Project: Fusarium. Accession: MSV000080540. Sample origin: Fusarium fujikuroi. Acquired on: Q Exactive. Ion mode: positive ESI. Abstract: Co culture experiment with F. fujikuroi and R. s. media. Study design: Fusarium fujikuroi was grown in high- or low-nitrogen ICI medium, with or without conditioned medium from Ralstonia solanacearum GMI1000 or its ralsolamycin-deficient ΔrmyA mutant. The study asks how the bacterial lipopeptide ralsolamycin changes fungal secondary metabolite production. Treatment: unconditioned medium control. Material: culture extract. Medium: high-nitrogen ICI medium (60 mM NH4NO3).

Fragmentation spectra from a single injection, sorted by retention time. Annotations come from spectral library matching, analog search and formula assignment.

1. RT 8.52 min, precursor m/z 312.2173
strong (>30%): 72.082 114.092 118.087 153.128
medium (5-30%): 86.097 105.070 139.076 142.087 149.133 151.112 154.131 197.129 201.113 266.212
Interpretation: Likely formula C17H29NO4 ([M+H]+, ion C17H30NO4+). Class: Carboxylic acids and derivatives. Confidence 0.95.
Peaks: 72.082 C4H10N+; 86.097 C5H12N+; 105.070 C8H9+; 114.092 C6H12NO+ (C11H18O3 lost); 118.087 C5H12NO2+ (C12H18O2 lost); 139.076 C8H11O2+ (C9H19NO2 lost); 142.087 C7H12NO2+ (C10H18O2 lost); 149.133 C11H17+ (C6H13NO4 lost); 151.112 C10H15O+ (C7H15NO3 lost); 153.128 C10H17O+ (C7H13NO3 lost); 201.113 C10H17O4+ (C7H13N lost); 266.212 C16H28NO2+ (CH2O2 lost)
Structure candidates for C17H29NO4 [M+H]+, most likely first: CCCCCC1C(=O)CCC1CC(=O)NC(C(=O)O)C(C)C (in silico): 0.19; not listed: 0.81

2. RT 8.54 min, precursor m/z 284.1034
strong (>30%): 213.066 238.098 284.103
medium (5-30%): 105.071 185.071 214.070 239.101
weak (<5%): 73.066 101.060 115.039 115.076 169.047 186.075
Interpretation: Likely formula C15H13N3O3 ([M+H]+, ion C15H14N3O3+). Confidence 0.98.
Peaks: 101.060 C5H9O2+ (C10H5N3O lost); 105.071 C8H9+ (C7H5N3O3 lost); 185.071 C11H9N2O+ (C4H5NO2 lost); 213.066 C12H9N2O2+ (C3H5NO lost); 238.098 C14H12N3O+ (CH2O2 lost); 284.103 C15H14N3O3+ precursor
Structure candidates for C15H13N3O3 [M+H]+, most likely first: 2-(9H-pyrido[3,4-b]indole-3-carbonylamino)propanoic acid, CC(NC(=O)c1cc2c(cn1)[nH]c1ccccc12)C(=O)O: 0.28; CC(NC(=O)c1nccc2c1[nH]c1ccccc12)C(=O)O (in silico): 0.05; not listed: 0.67

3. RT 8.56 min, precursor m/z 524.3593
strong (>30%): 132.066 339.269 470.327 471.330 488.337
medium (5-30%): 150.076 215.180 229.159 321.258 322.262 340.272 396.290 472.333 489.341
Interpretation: Likely formula C29H49NO7 ([M+H]+, ion C29H50NO7+). Class: Steroids and steroid derivatives. Confidence 0.93.
Peaks: 132.066 C5H10NO3+; 150.076 C5H12NO4+; 215.180 C16H23+; 229.159 C16H21O+; 396.290 C26H38NO2+ (C3H12O5 lost); 470.327 C29H44NO4+ (3 H2O lost); 488.337 C29H46NO5+ (2 H2O lost)
Structure candidates for C29H49NO7 [M+H]+, most likely first: CC(CCC(=O)NCC(=O)OCC(O)CO)C1CCC2C3CCC4CC(O)CCC4(C)C3CC(O)C12C (in silico): 0.21; not listed: 0.79

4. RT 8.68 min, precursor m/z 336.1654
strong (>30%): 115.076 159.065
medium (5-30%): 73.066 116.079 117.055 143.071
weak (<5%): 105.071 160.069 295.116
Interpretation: Likely formula C14H22O8 ([M+NH4]+, ion C14H26NO8+). Confidence 0.94.
Peaks: 73.066 C4H9O+; 115.076 C6H11O2+; 117.055 C5H9O3+; 159.065 C7H11O4+ (C7H15NO4 lost)

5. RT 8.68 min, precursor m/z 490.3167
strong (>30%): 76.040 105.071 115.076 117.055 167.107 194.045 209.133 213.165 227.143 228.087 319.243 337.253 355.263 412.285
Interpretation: Ion formula C28H44NO6+; adduct and structure open. Confidence 0.97.
Peaks: 76.040 C2H6NO2+; 105.071 C8H9+; 115.076 C6H11O2+; 117.055 C5H9O3+; 167.107 C10H15O2+; 194.045 C9H8NO4+; 209.133 C16H17+; 213.165 C16H21+; 227.143 C16H19O+; 228.087 C10H14NO5+; 337.253 C24H33O+ (C4H11NO5 lost); 355.263 C24H35O2+ (C4H9NO4 lost); 412.285 C26H38NO3+ (C2H6O3 lost)

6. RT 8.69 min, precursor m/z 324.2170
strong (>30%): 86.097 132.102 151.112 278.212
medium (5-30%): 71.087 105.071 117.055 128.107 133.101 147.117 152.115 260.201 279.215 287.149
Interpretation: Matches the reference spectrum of JA-L-Ile. Formula C18H29NO4, ion [M+H]+, structure CCC=CCC1C(=O)CCC1CC(=O)NC(C(=O)O)C(C)CC. Stereochemistry is not determined. Compound class: Organic acids and derivatives > Carboxylic acids and derivatives.
Peaks: 86.097 C5H12N+; 105.071 C8H9+; 128.107 C7H14NO+ (C11H16O3 lost); 132.102 C6H14NO2+ (C12H16O2 lost); 133.101 C10H13+ (C8H17NO4 lost); 147.117 C11H15+ (C7H15NO4 lost); 151.112 C10H15O+ (C8H15NO3 lost); 260.201 C17H26NO+ (CH2O2 + H2O lost); 278.212 C17H28NO2+ (CH2O2 lost)

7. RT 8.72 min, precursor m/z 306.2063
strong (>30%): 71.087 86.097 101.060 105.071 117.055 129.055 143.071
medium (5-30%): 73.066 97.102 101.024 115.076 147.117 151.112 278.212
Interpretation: Ion formula C18H28NO3+; adduct and structure open. Class: Carboxylic acids and derivatives. Confidence 1.00.
Peaks: 71.087 C5H11+; 73.066 C4H9O+; 86.097 C5H12N+; 97.102 C7H13+; 101.024 C4H5O3+; 101.060 C5H9O2+; 105.071 C8H9+; 115.076 C6H11O2+ (C12H17NO lost); 117.055 C5H9O3+ (C13H19N lost); 129.055 C6H9O3+ (C12H19N lost); 147.117 C11H15+ (C7H13NO3 lost); 151.112 C10H15O+ (C8H13NO2 lost); 278.212 C17H28NO2+ (CO lost)

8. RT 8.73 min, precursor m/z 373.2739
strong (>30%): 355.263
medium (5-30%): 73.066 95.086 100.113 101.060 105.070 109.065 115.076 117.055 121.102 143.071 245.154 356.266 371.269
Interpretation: Ion formula C24H37O3+; adduct and structure open. Class: Steroids and steroid derivatives. Confidence 1.00.
Peaks: 73.066 C4H9O+; 95.086 C7H11+; 101.060 C5H9O2+; 105.070 C8H9+; 109.065 C7H9O+; 115.076 C6H11O2+; 117.055 C5H9O3+; 121.102 C9H13+; 245.154 C16H21O2+ (C8H16O lost); 355.263 C24H35O2+ (H2O lost)

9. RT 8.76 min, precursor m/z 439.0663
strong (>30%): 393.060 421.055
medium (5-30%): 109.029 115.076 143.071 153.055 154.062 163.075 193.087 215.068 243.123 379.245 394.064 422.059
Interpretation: Tentative composition C22H15O10+. Confidence 0.85.
Peaks: 109.029 C6H5O2+; 393.060 C21H13O8+ (CH2O2 lost); 421.055 C22H13O9+ (H2O lost)

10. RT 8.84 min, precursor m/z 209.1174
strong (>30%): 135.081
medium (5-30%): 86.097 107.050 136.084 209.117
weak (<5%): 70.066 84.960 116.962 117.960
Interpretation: Ion formula C12H17O3+; adduct and structure open. May be an in-source fragment. Confidence 0.99.
Peaks: 107.050 C7H7O+ (C5H10O2 lost); 135.081 C9H11O+ (C3H6O2 lost); 209.117 C12H17O3+ precursor

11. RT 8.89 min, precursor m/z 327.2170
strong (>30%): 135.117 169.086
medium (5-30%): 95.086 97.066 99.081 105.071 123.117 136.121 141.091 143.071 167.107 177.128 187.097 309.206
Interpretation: Ion formula C18H31O5+; adduct and structure open. Confidence 0.97.
Peaks: 95.086 C7H11+; 97.066 C6H9O+; 99.081 C6H11O+; 105.071 C8H9+; 123.117 C9H15+; 135.117 C10H15+ (C8H16O5 lost); 141.091 C8H13O2+ (C10H18O3 lost); 167.107 C10H15O2+ (C8H16O3 lost); 169.086 C9H13O3+ (C9H18O2 lost); 177.128 C12H17O+ (C6H14O4 lost); 187.097 C9H15O4+ (C9H16O lost); 309.206 C18H29O4+ (H2O lost)

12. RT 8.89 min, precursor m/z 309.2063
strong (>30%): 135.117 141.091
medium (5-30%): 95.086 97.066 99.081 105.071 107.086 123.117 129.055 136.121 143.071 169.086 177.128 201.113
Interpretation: Ion formula C18H29O4+; adduct and structure open. Another ion of the same compound would help confirm this. Confidence 0.96.
Peaks: 95.086 C7H11+; 97.066 C6H9O+; 99.081 C6H11O+; 105.071 C8H9+; 107.086 C8H11+; 123.117 C9H15+ (C9H14O4 lost); 129.055 C6H9O3+ (C12H20O lost); 135.117 C10H15+ (C8H14O4 lost); 141.091 C8H13O2+ (C10H16O2 lost); 169.086 C9H13O3+ (C9H16O lost); 177.128 C12H17O+ (C6H12O3 lost); 201.113 C10H17O4+ (C8H12 lost)

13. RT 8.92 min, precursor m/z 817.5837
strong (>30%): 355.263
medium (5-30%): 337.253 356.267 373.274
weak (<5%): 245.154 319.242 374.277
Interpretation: Ion formula C48H81O10+; adduct and structure open. Class: Steroids and steroid derivatives. Confidence 1.00.
Peaks: 245.154 C16H21O2+; 337.253 C24H33O+; 355.263 C24H35O2+; 373.274 C24H37O3+
Structure candidates for C24H40O5 [2M+H]+, most likely first: cholic acid, CC(CCC(=O)O)C1CCC2C3C(O)CC4CC(O)CCC4(C)C3CC(O)C12C: 0.30; not listed: 0.70

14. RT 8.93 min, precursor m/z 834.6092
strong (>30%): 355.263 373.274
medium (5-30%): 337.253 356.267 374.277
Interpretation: Ion formula C48H84NO10+; adduct and structure open. Class: Steroids and steroid derivatives. Confidence 0.97.
Peaks: 337.253 C24H33O+; 355.263 C24H35O2+; 373.274 C24H37O3+

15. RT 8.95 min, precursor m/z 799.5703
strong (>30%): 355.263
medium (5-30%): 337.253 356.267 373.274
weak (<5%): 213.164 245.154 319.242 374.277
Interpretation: Ion formula C48H79O9+; adduct and structure open. Another ion of the same compound would help confirm this. Confidence 0.91.
Peaks: 245.154 C16H21O2+; 337.253 C24H33O+; 355.263 C24H35O2+; 373.274 C24H37O3+

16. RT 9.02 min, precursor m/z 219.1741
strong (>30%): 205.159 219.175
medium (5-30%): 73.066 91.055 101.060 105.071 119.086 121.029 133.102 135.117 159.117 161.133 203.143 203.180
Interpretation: Ion formula C15H23O+; adduct and structure open. Confidence 1.00.
Peaks: 73.066 C4H9O+ (C11H14 lost); 91.055 C7H7+ (C8H16O lost); 105.071 C8H9+ (C7H14O lost); 119.086 C9H11+ (C6H12O lost); 133.102 C10H13+ (C5H10O lost); 135.117 C10H15+ (C5H8O lost); 159.117 C12H15+ (C3H8O lost); 161.133 C12H17+ (C3H6O lost); 203.143 C14H19O+ (CH4 lost); 205.159 C14H21O+ (CH2 lost); 219.175 C15H23O+ precursor
Structure candidates for C15H24O2 [M+H-H2O]+, most likely first: 2,6-di-tert-butyl-4-methoxyphenol, COc1cc(C(C)(C)C)c(O)c(C(C)(C)C)c1: 0.12; 3,5-Di-tert-butyl-4-hydroxybenzyl alcohol, CC(C)(C)c1cc(CO)cc(C(C)(C)C)c1O: 0.10; not listed: 0.78

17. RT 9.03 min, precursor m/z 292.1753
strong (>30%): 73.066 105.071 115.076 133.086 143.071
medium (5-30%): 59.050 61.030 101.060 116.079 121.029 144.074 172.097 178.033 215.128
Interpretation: Likely formula C13H22O6 ([M+NH4]+, ion C13H26NO6+). Class: Carboxylic acids and derivatives. Confidence 0.96.
Peaks: 59.050 C3H7O+; 61.030 C2H5O2+; 73.066 C4H9O+; 101.060 C5H9O2+ (C8H17NO4 lost); 105.071 C8H9+ (C5H17NO6 lost); 115.076 C6H11O2+ (C7H15NO4 lost); 121.029 C7H5O2+ (C6H21NO4 lost); 133.086 C6H13O3+ (C7H13NO3 lost); 172.097 C8H14NO3+ (C5H12O3 lost); 215.128 C11H19O4+ (C2H7NO2 lost)

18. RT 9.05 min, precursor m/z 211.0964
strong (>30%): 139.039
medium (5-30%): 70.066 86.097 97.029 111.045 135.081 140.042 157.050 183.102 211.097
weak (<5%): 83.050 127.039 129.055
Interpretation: Level 4: C11H14O4 | [M+H]+.
Peaks: 97.029 C5H5O2+ (C6H10O2 lost); 111.045 C6H7O2+ (C5H8O2 lost); 135.081 C9H11O+ (C2H4O3 lost); 139.039 C7H7O3+ (C4H8O lost); 157.050 C7H9O4+ (C4H6 lost); 183.102 C10H15O3+ (CO lost); 211.097 C11H15O4+ precursor

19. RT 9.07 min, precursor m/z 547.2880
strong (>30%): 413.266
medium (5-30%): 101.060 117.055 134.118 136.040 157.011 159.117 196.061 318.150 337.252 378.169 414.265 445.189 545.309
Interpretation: Likely formula C28H44O9 ([M+Na]+, ion C28H44NaO9+). Class: Steroids and steroid derivatives. Confidence 0.92.
Peaks: 101.060 C5H9O2+; 117.055 C5H9O3+; 157.011 C4H6NaO5+; 159.117 C12H15+; 413.266 C24H38NaO4+ (C4H6O5 lost); 414.265 C22H38O7+•
Structure candidates for C28H44O9 [M+Na]+, most likely first: CC(=O)OCOC(=O)OC1CCC2(C)C(C1)CC(O)C1C2CC(O)C2(C)C(C(C)CCC(=O)O)CCC12: 0.08; CC(CCC(=O)OC(CC(=O)O)C(=O)O)C1CCC2C3C(O)CC4CC(O)CCC4(C)C3CC(O)C12C (in silico): 0.03; not listed: 0.89

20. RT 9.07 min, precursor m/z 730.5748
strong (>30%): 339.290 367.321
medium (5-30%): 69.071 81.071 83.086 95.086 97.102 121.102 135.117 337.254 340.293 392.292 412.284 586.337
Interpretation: Ion formula C41H81NO7P+; adduct and structure open. Class: Glycerophospholipids. Confidence 1.00.
Peaks: 69.071 C5H9+; 81.071 C6H9+; 83.086 C6H11+; 95.086 C7H11+; 97.102 C7H13+; 121.102 C9H13+; 135.117 C10H15+; 337.254 C24H33O+; 339.290 C21H39O3+; 367.321 C23H43O3+; 392.292 C20H43NO4P+; 412.284 C19H43NO6P+

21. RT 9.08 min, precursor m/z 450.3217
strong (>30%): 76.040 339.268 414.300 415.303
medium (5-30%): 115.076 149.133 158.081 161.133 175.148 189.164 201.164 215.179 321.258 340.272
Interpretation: Ion formula C26H44NO5+; adduct and structure open. May be an in-source fragment. Confidence 1.00.
Peaks: 76.040 C2H6NO2+; 115.076 C6H11O2+; 149.133 C11H17+; 158.081 C7H12NO3+; 161.133 C12H17+; 175.148 C13H19+; 189.164 C14H21+; 201.164 C15H21+; 215.179 C16H23+; 321.258 C24H33+ (C2H11NO5 lost); 339.268 C24H35O+ (C2H9NO4 lost); 414.300 C26H40NO3+ (2 H2O lost)

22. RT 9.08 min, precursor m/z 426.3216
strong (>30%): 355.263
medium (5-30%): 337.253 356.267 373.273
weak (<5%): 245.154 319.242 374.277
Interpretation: cholic acid, C24H40O5, [M+NH4]+, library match (level 2). SMILES CC(CCC(=O)O)C1CCC2C3C(O)CC4CC(O)CCC4(C)C3CC(O)C12C. (Steroids and steroid derivatives).
Peaks: 337.253 C24H33O+ (H11NO4 lost); 355.263 C24H35O2+ (H9NO3 lost)

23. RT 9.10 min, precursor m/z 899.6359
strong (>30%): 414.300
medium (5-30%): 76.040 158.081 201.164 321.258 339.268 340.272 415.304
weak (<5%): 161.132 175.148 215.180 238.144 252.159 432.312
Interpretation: Ion formula C52H87N2O10+; adduct and structure open. Class: Steroids and steroid derivatives. Confidence 1.00.
Peaks: 76.040 C2H6NO2+; 158.081 C7H12NO3+; 175.148 C13H19+; 201.164 C15H21+; 215.180 C16H23+; 321.258 C24H33+; 339.268 C24H35O+; 414.300 C26H40NO3+
Structure candidates for C26H43NO5 [2M+H]+, most likely first: Glycoursodeoxycholic acid, CC(CCC(=O)NCC(=O)O)C1CCC2C3C(O)CC4CC(O)CCC4(C)C3CCC12C: 0.30; glycodeoxycholic acid, CC(CCC(=O)NCC(=O)O)C1CCC2C3CCC4CC(O)CCC4(C)C3CC(O)C12C: 0.06; Glycohyodeoxycholic acid, CC(CCC(=O)NCC(=O)O)C1CCC2C3CC(O)C4CC(O)CCC4(C)C3CCC12C: 0.05; not listed: 0.59

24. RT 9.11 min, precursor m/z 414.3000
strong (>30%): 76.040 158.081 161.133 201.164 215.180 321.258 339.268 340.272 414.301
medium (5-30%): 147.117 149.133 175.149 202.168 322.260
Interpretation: Ion formula C26H40NO3+; adduct and structure open. Class: Steroids and steroid derivatives. May be an in-source fragment. Confidence 1.00.
Peaks: 76.040 C2H6NO2+; 147.117 C11H15+; 149.133 C11H17+; 158.081 C7H12NO3+; 161.133 C12H17+; 175.149 C13H19+; 201.164 C15H21+; 215.180 C16H23+ (C10H17NO3 lost); 321.258 C24H33+ (C2H7NO3 lost); 339.268 C24H35O+ (C2H5NO2 lost); 414.301 C26H40NO3+ precursor

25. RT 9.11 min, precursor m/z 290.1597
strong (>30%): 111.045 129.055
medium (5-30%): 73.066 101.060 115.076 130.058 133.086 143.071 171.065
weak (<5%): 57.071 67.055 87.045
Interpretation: Likely formula C13H20O6 ([M+NH4]+, ion C13H24NO6+). Confidence 0.95.
Peaks: 57.071 C4H9+; 73.066 C4H9O+; 101.060 C5H9O2+ (C8H15NO4 lost); 111.045 C6H7O2+ (C7H17NO4 lost); 115.076 C6H11O2+ (C7H13NO4 lost); 129.055 C6H9O3+ (C7H15NO3 lost); 133.086 C6H13O3+ (C7H11NO3 lost); 171.065 C8H11O4+ (C5H13NO2 lost)

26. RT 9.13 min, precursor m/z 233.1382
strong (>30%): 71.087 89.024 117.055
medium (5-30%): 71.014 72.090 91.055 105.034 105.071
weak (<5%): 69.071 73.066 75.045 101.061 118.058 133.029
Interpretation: Likely formula C11H20O5 ([M+H]+, ion C11H21O5+). Confidence 0.96.
Peaks: 69.071 C5H9+ (C6H12O5 lost); 71.014 C3H3O2+ (C8H18O3 lost); 71.087 C5H11+ (C6H10O5 lost); 89.024 C3H5O3+ (C8H16O2 lost); 91.055 C7H7+ (C4H14O5 lost); 105.034 C7H5O+ (C4H16O4 lost); 105.071 C8H9+ (C3H12O5 lost); 117.055 C5H9O3+ (C6H12O2 lost)

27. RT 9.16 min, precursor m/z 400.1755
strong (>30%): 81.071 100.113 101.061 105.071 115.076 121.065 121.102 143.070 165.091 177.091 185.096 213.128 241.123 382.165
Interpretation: Likely formula C22H25NO6 ([M+H]+, ion C22H26NO6+). Confidence 0.92.
Peaks: 81.071 C6H9+; 100.113 C6H14N+; 101.061 C5H9O2+; 105.071 C8H9+; 115.076 C6H11O2+; 121.065 C8H9O+; 121.102 C9H13+; 165.091 C10H13O2+; 177.091 C11H13O2+; 185.096 C13H13O+; 213.128 C15H17O+ (C7H9NO5 lost); 241.123 C16H17O2+ (C6H9NO4 lost); 382.165 C22H24NO5+ (H2O lost)

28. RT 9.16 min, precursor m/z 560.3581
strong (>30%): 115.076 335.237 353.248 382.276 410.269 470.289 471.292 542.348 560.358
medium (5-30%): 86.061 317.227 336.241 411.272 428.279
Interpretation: Tentative composition C32H50NO7+. Confidence 0.56.
Peaks: 86.061 C4H8NO+; 115.076 C6H11O2+; 335.237 C24H31O+; 353.248 C24H33O2+; 382.276 C25H36NO2+ (C7H14O5 lost); 410.269 C26H36NO3+ (C6H14O4 lost); 470.289 C28H40NO5+ (C4H10O2 lost); 471.292 C32H39O3+ (H11NO4 lost); 542.348 C32H48NO6+ (H2O lost); 560.358 C32H50NO7+ precursor

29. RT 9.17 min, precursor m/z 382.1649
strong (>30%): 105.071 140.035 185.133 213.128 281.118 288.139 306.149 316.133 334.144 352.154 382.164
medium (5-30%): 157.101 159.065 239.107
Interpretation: Ion formula C22H24NO5+; adduct and structure open. Confidence 1.00.
Peaks: 105.071 C8H9+; 140.035 C6H6NO3+; 157.101 C12H13+; 159.065 C7H11O4+; 185.133 C14H17+ (C8H7NO5 lost); 213.128 C15H17O+ (C7H7NO4 lost); 239.107 C16H15O2+ (C6H9NO3 lost); 281.118 C18H17O3+ (C4H7NO2 lost); 288.139 C20H18NO+ (C2H6O4 lost); 306.149 C20H20NO2+ (C2H4O3 lost); 316.133 C21H18NO2+ (CH6O3 lost); 334.144 C21H20NO3+ (CH4O2 lost); 352.154 C21H22NO4+ (CH2O lost); 382.164 C22H24NO5+ precursor

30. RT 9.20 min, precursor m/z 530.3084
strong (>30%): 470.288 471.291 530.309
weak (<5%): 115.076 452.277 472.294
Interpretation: Likely formula C28H45NO7 ([M+Na]+, ion C28H45NNaO7+). Class: Steroids and steroid derivatives. Confidence 0.98.
Peaks: 452.277 C26H39NNaO4+ (C2H6O3 lost); 470.288 C26H41NNaO5+ (C2H4O2 lost); 530.309 C28H45NNaO7+ precursor
